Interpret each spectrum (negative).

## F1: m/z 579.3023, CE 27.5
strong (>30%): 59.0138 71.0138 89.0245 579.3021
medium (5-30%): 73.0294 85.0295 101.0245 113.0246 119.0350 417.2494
Composition C27H47O13-; not identified further. Estimated probability 1.00.
Fragment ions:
  59.0138: C2H3O2-
  71.0138: C3H3O2-
  73.0294: C3H5O2-
  85.0295: C4H5O2-
  89.0245: C3H5O3-
  101.0245: C4H5O3-
  113.0246: C5H5O3-
  119.0350: C4H7O4-
  417.2494: C21H37O8- loss of C6H10O5
  579.3021: precursor

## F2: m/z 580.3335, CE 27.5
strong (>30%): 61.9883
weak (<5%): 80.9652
Unassigned.

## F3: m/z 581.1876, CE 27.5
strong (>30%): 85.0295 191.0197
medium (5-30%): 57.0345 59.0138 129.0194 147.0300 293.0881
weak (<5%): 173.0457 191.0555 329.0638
Formula only (level 4): C27H34O14, [M-H]-.
Fragment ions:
  57.0345: C3H5O-
  59.0138: C2H3O2-
  85.0295: C4H5O2-
  129.0194: C5H5O4-
  147.0300: C5H7O5-
  173.0457: C7H9O5-
  191.0197: C6H7O7-
  191.0555: C7H11O6-
  293.0881: C11H17O9-

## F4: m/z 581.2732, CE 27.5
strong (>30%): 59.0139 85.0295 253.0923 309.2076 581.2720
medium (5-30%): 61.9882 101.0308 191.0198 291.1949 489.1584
Composition C27H46ClO11-; not identified further. Estimated probability 0.91.
Fragment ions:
  59.0139: C2H3O2-
  85.0295: C4H5O2-
  191.0198: C6H7O7-
  253.0923: C9H17O8-
  309.2076: C18H29O4-
  581.2720: precursor

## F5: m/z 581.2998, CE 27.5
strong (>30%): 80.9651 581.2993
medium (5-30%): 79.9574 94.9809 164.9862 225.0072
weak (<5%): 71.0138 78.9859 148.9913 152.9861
Likely formula C27H50O11S ([M-H]-, ion C27H49O11S-). Class: Glycerolipids. Estimated probability 0.99.
Fragment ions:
  71.0138: C3H3O2-
  78.9859: CH3O2S-
  80.9651: HO3S-
  94.9809: CH3O3S-
  148.9913: C4H5O4S-
  152.9861: C3H5O5S-
  164.9862: C4H5O5S-
  225.0072: C6H9O7S-
  581.2993: precursor

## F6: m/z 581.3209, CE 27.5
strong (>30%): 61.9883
No confident match or formula.

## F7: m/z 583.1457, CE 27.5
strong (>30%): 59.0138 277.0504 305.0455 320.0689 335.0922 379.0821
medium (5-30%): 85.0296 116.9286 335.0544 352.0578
Likely formula C29H28O13 ([M-H]-, ion C29H27O13-). Estimated probability 0.95.
Fragment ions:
  59.0138: C2H3O2-
  85.0296: C4H5O2-
  277.0504: C17H9O4-
  320.0689: C19H12O5-•
  335.0922: C20H15O5-
  379.0821: C21H15O7-

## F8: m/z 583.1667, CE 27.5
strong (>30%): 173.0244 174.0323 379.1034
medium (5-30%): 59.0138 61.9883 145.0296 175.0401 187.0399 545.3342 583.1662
Composition C26H31O15-; not identified further. Estimated probability 0.99.
Fragment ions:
  59.0138: C2H3O2-
  145.0296: C9H5O2-
  174.0323: C10H6O3-•
  175.0401: C10H7O3-
  187.0399: C11H7O3-
  379.1034: C18H19O9-
  583.1662: precursor

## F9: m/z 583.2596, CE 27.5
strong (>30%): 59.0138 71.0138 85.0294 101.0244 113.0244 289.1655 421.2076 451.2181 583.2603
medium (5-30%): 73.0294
Composition C25H43O15-; not identified further. Estimated probability 1.00.
Fragment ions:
  59.0138: C2H3O2-
  71.0138: C3H3O2-
  73.0294: C3H5O2-
  85.0294: C4H5O2-
  101.0244: C4H5O3-
  113.0244: C5H5O3-
  289.1655: C14H25O6-
  421.2076: C19H33O10- loss of C6H10O5
  451.2181: C20H35O11- loss of C5H8O4
  583.2603: precursor

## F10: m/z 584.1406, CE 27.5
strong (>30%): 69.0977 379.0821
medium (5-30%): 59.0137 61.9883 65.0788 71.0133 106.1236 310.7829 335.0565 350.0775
Unassigned.

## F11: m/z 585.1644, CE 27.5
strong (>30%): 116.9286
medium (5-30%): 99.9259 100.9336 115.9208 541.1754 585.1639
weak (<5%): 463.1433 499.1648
No annotation.

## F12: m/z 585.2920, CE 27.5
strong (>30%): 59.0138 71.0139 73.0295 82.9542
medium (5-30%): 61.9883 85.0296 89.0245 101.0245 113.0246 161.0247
Composition C29H45O12-; not identified further. Class: Prenol lipids. Estimated probability 1.00.
Fragment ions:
  59.0138: C2H3O2-
  71.0139: C3H3O2-
  73.0295: C3H5O2-
  85.0296: C4H5O2-
  89.0245: C3H5O3-
  101.0245: C4H5O3-
  113.0246: C5H5O3-
  161.0247: C9H5O3-

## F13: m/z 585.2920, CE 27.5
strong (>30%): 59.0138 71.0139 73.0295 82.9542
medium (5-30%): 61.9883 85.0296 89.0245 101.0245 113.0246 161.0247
Composition C29H45O12-; not identified further. Class: Prenol lipids. Estimated probability 1.00.
Fragment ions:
  59.0138: C2H3O2-
  71.0139: C3H3O2-
  73.0295: C3H5O2-
  85.0296: C4H5O2-
  89.0245: C3H5O3-
  101.0245: C4H5O3-
  113.0246: C5H5O3-
  161.0247: C9H5O3-

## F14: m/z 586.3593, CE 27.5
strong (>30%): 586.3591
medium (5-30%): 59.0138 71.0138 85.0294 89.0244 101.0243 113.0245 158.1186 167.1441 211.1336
Composition C30H52NO10-; not identified further. Estimated probability 0.99.
Fragment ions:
  59.0138: C2H3O2-
  71.0138: C3H3O2-
  85.0294: C4H5O2-
  89.0244: C3H5O3-
  101.0243: C4H5O3-
  113.0245: C5H5O3-
  158.1186: C8H16NO2-
  167.1441: C11H19O-
  211.1336: C12H19O3-
  586.3591: precursor

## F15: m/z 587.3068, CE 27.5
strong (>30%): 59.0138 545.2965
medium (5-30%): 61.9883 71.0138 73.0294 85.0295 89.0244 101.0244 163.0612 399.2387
Composition C29H47O12-; not identified further. Estimated probability 0.99.
Fragment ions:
  59.0138: C2H3O2-
  71.0138: C3H3O2-
  73.0294: C3H5O2-
  85.0295: C4H5O2-
  89.0244: C3H5O3-
  101.0244: C4H5O3-
  163.0612: C6H11O5-
  399.2387: C21H35O7- loss of C8H12O5
  545.2965: C27H45O11- loss of C2H2O

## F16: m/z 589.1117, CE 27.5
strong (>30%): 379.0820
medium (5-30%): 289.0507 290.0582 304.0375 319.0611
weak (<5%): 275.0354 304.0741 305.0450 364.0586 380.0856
No annotation.

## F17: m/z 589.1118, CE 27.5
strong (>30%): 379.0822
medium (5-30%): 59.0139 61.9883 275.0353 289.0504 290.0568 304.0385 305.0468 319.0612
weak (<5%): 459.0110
No confident match or formula.

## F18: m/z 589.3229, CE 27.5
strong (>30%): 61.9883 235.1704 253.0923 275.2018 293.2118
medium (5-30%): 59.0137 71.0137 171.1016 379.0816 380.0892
Composition C29H49O12-; not identified further. Estimated probability 0.97.
Fragment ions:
  59.0137: C2H3O2-
  71.0137: C3H3O2-
  235.1704: C15H23O2-
  253.0923: C9H17O8-
  275.2018: C18H27O2-
  293.2118: C18H29O3-

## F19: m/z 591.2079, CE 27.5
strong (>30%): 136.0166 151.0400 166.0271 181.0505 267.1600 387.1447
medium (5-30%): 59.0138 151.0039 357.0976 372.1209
Likely formula C29H36O13 ([M-H]-, ion C29H35O13-). Class: Lignan glycosides. Estimated probability 0.98.
Fragment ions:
  59.0138: C2H3O2-
  136.0166: C7H4O3-•
  151.0400: C8H7O3-
  166.0271: C8H6O4-•
  181.0505: C9H9O4-
  267.1600: C15H23O4-
  357.0976: C19H17O7-
  387.1447: C21H23O7-

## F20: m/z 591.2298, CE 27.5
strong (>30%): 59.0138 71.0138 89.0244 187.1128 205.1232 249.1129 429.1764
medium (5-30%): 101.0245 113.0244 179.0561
Composition C26H39O15-; not identified further. Estimated probability 0.99.
Fragment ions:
  59.0138: C2H3O2-
  71.0138: C3H3O2-
  89.0244: C3H5O3-
  101.0245: C4H5O3-
  113.0244: C5H5O3-
  179.0561: C6H11O6-
  187.1128: C13H15O-
  205.1232: C13H17O2-
  249.1129: C14H17O4-
  429.1764: C20H29O10- loss of C6H10O5

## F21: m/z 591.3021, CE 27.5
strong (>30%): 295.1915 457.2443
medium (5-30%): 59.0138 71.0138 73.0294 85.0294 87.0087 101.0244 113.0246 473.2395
Composition C28H47O13-; not identified further. Estimated probability 0.97.
Fragment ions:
  59.0138: C2H3O2-
  71.0138: C3H3O2-
  73.0294: C3H5O2-
  85.0294: C4H5O2-
  87.0087: C3H3O3-
  101.0244: C4H5O3-
  113.0246: C5H5O3-
  295.1915: C17H27O4-
  457.2443: C23H37O9- loss of C5H10O4
  473.2395: C23H37O10- loss of C5H10O3

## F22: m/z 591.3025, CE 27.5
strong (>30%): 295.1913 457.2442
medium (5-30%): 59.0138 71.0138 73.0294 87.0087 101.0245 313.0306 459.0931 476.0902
Composition C28H47O13-; not identified further. Estimated probability 0.97.
Fragment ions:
  59.0138: C2H3O2-
  71.0138: C3H3O2-
  73.0294: C3H5O2-
  87.0087: C3H3O3-
  101.0245: C4H5O3-
  295.1913: C17H27O4-
  457.2442: C23H37O9- loss of C5H10O4

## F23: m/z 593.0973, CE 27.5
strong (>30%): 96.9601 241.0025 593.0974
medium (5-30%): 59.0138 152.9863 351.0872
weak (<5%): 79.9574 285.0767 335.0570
C26H25O14S- fits the precursor and fragments; [M-H]- of C26H26O14S. Structure not assigned.
Fragment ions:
  59.0138: C2H3O2-
  96.9601: HO4S-
  152.9863: C3H5O5S-
  241.0025: C6H9O8S-
  285.0767: C16H13O5-
  351.0872: C20H15O6-
  593.0974: precursor

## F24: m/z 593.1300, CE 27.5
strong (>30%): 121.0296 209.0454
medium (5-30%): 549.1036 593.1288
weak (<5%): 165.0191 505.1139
Likely formula C30H26O13 ([M-H]-, ion C30H25O13-). Estimated probability 0.93.
Chance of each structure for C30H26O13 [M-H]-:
  O=C(O)c1ccc(C(=O)OCCOC(=O)c2ccc(C(=O)OCCOC(=O)c3ccc(C(=O)OCCO)cc3)cc2)cc1, p=29%
  none of these, p=71%
Fragment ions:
  121.0296: C7H5O2-
  209.0454: C10H9O5-
  549.1036: C28H21O12- loss of C2H4O
  593.1288: precursor

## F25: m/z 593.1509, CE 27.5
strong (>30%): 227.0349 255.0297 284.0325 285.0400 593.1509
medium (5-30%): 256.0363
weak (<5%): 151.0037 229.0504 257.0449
C27H30O15, seen as [M-H]-. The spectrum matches kaempferol-3-O-rutinoside, O1C(C)C(O)C(O)C(O)C1OCC1OC(Oc2c(-c3ccc(O)cc3)oc3cc(O)cc(O)c3c2=O)C(O)C(O)C1O (MSI level 2). Ambiguous: Kaempferol-3-O-glucosyl(1-2)rhamnoside (CC1OC(Oc2c(-c3ccc(O)cc3)oc3cc(O)cc(O)c3c2=O)C(OC2OC(CO)C(O)C(O)C2O)C(O)C1O) fits too.
Fragment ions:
  227.0349: C13H7O4-
  229.0504: C13H9O4-
  284.0325: C15H8O6-•
  285.0400: C15H9O6-
  593.1509: precursor

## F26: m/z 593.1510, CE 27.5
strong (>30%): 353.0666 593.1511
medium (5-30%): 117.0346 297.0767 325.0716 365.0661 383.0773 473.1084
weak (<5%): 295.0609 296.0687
[M-H]- of Vicenin 2 (C27H30O15); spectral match. O=c1cc(-c2ccc(O)cc2)oc2c(C3OC(CO)C(O)C(O)C3O)c(O)c(C3OC(CO)C(O)C(O)C3O)c(O)c12.
Fragment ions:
  117.0346: C8H5O-
  295.0609: C17H11O5-
  296.0687: C17H12O5-•
  297.0767: C17H13O5-
  325.0716: C18H13O6-
  353.0666: C19H13O7-
  365.0661: C20H13O7-
  383.0773: C20H15O8-
  473.1084: C23H21O11- loss of C4H8O4
  593.1511: precursor

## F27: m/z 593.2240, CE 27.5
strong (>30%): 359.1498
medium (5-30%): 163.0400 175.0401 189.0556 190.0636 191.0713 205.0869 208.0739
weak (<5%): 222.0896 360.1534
Likely formula C29H38O13 ([M-H]-, ion C29H37O13-). Class: Lignan glycosides. Estimated probability 0.98.
Fragment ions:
  163.0400: C9H7O3-
  175.0401: C10H7O3-
  189.0556: C11H9O3-
  190.0636: C11H10O3-•
  191.0713: C11H11O3-
  205.0869: C12H13O3-
  208.0739: C11H12O4-•
  359.1498: C20H23O6-

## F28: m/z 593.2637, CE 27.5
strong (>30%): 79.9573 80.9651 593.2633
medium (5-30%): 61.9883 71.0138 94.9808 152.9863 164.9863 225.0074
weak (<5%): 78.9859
Composition C27H45O12S-; not identified further. Estimated probability 0.97.
Fragment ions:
  71.0138: C3H3O2-
  78.9859: CH3O2S-
  80.9651: HO3S-
  94.9808: CH3O3S-
  152.9863: C3H5O5S-
  164.9863: C4H5O5S-
  225.0074: C6H9O7S-
  593.2633: precursor

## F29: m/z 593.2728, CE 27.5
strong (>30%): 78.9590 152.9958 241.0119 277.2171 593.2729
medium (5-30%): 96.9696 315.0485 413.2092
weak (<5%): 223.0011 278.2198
Fragments are those of a lysophosphatidylinositol. Mass fits LPI 18:3, C27H47O12P, as [M-H]-.
Fragment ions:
  78.9590: O3P-
  96.9696: H2O4P-
  152.9958: C3H6O5P-
  223.0011: C6H8O7P-
  241.0119: C6H10O8P-
  277.2171: C18H29O2-
  315.0485: C9H16O10P-
  413.2092: C21H34O6P- loss of C6H12O6
  593.2729: precursor

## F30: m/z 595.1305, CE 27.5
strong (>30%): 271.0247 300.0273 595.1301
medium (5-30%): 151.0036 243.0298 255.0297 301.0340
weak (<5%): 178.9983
Likely formula C26H28O16 ([M-H]-, ion C26H27O16-). Class: Flavonoids. Estimated probability 0.99.
Chance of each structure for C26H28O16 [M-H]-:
  Quercetin 3-sambubioside, O=c1c(OC2OC(CO)C(O)C(O)C2OC2OCC(O)C(O)C2O)c(-c2ccc(O)c(O)c2)oc2cc(O)cc(O)c12, p=20%
  O=c1c(OC2OC(CO)C(O)C(O)C2OC2OC(CO)C(O)C2O)c(-c2ccc(O)c(O)c2)oc2cc(O)cc(O)c12, p=10%
  O=c1c(OC2OC(CO)C(O)C2OC2OC(CO)C(O)C(O)C2O)c(-c2ccc(O)c(O)c2)oc2cc(O)cc(O)c12, p=4%
  none of these, p=66%
Fragment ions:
  243.0298: C13H7O5-
  300.0273: C15H8O7-•
  595.1301: precursor

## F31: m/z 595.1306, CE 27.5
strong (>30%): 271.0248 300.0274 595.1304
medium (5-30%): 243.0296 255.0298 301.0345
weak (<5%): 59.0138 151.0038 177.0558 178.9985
Likely formula C26H28O16 ([M-H]-, ion C26H27O16-). Class: Flavonoids. Estimated probability 0.99.
Chance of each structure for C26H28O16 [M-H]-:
  Quercetin 3-sambubioside, O=c1c(OC2OC(CO)C(O)C(O)C2OC2OCC(O)C(O)C2O)c(-c2ccc(O)c(O)c2)oc2cc(O)cc(O)c12, p=20%
  O=c1c(OC2OC(CO)C(O)C(O)C2OC2OC(CO)C(O)C2O)c(-c2ccc(O)c(O)c2)oc2cc(O)cc(O)c12, p=10%
  O=c1c(OC2OC(CO)C(O)C2OC2OC(CO)C(O)C(O)C2O)c(-c2ccc(O)c(O)c2)oc2cc(O)cc(O)c12, p=4%
  none of these, p=66%
Fragment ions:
  59.0138: C2H3O2-
  243.0296: C13H7O5-
  300.0274: C15H8O7-•
  595.1304: precursor

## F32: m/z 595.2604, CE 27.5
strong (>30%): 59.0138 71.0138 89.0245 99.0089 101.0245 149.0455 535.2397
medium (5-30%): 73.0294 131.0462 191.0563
Composition C26H43O15-; not identified further. Estimated probability 0.99.
Fragment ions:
  59.0138: C2H3O2-
  71.0138: C3H3O2-
  73.0294: C3H5O2-
  89.0245: C3H5O3-
  99.0089: C4H3O3-
  101.0245: C4H5O3-
  149.0455: C5H9O5-
  191.0563: C7H11O6-
  535.2397: C24H39O13- loss of C2H4O2

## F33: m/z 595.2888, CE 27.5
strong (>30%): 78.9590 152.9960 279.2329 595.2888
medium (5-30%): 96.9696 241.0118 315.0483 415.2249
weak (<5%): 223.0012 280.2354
Level 3: LPI 18:2 | C27H49O12P | [M-H]-.
Fragment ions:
  78.9590: O3P-
  96.9696: H2O4P-
  152.9960: C3H6O5P-
  241.0118: C6H10O8P-
  279.2329: C18H31O2-
  315.0483: C9H16O10P-
  415.2249: C21H36O6P- loss of C6H12O6
  595.2888: precursor

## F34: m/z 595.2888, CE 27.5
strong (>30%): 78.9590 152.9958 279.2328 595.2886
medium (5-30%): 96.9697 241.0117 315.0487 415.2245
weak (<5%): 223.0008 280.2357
Fragments are those of a lysophosphatidylinositol. Mass fits LPI 18:2, C27H49O12P, as [M-H]-.
Fragment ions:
  78.9590: O3P-
  96.9697: H2O4P-
  152.9958: C3H6O5P-
  241.0117: C6H10O8P-
  279.2328: C18H31O2-
  315.0487: C9H16O10P-
  595.2886: precursor

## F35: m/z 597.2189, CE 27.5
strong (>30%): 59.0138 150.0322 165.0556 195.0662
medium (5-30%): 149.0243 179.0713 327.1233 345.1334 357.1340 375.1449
Composition C28H37O14-; not identified further. Estimated probability 1.00.
Fragment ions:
  59.0138: C2H3O2-
  149.0243: C8H5O3-
  150.0322: C8H6O3-•
  165.0556: C9H9O3-
  179.0713: C10H11O3-
  195.0662: C10H11O4-
  327.1233: C19H19O5-
  357.1340: C20H21O6-
  375.1449: C20H23O7-

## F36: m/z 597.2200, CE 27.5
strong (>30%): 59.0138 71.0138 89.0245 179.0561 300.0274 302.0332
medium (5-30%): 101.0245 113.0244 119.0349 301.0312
Composition C28H37O14-; not identified further. Estimated probability 0.99.
Fragment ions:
  59.0138: C2H3O2-
  71.0138: C3H3O2-
  89.0245: C3H5O3-
  101.0245: C4H5O3-
  113.0244: C5H5O3-
  119.0349: C4H7O4-
  179.0561: C6H11O6-
  300.0274: C15H8O7-•

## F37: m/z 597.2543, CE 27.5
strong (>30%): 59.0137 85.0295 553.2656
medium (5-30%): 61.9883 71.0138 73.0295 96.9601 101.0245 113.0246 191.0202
Composition C29H41O13-; not identified further. Estimated probability 0.98.
Fragment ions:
  59.0137: C2H3O2-
  71.0138: C3H3O2-
  73.0295: C3H5O2-
  85.0295: C4H5O2-
  101.0245: C4H5O3-
  113.0246: C5H5O3-
  191.0202: C6H7O7-
  553.2656: C28H41O11- loss of CO2

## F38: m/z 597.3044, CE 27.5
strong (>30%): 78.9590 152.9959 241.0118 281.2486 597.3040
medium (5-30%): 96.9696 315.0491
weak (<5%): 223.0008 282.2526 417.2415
Lipid: LPI 18:1 (C27H51O12P, [M-H]-).
Fragment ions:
  78.9590: O3P-
  96.9696: H2O4P-
  152.9959: C3H6O5P-
  223.0008: C6H8O7P-
  241.0118: C6H10O8P-
  281.2486: C18H33O2-
  315.0491: C9H16O10P-
  417.2415: C21H38O6P- loss of C6H12O6
  597.3040: precursor

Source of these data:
Study organism: Rostellularia procumbens
Instrument: Q Exactive
Data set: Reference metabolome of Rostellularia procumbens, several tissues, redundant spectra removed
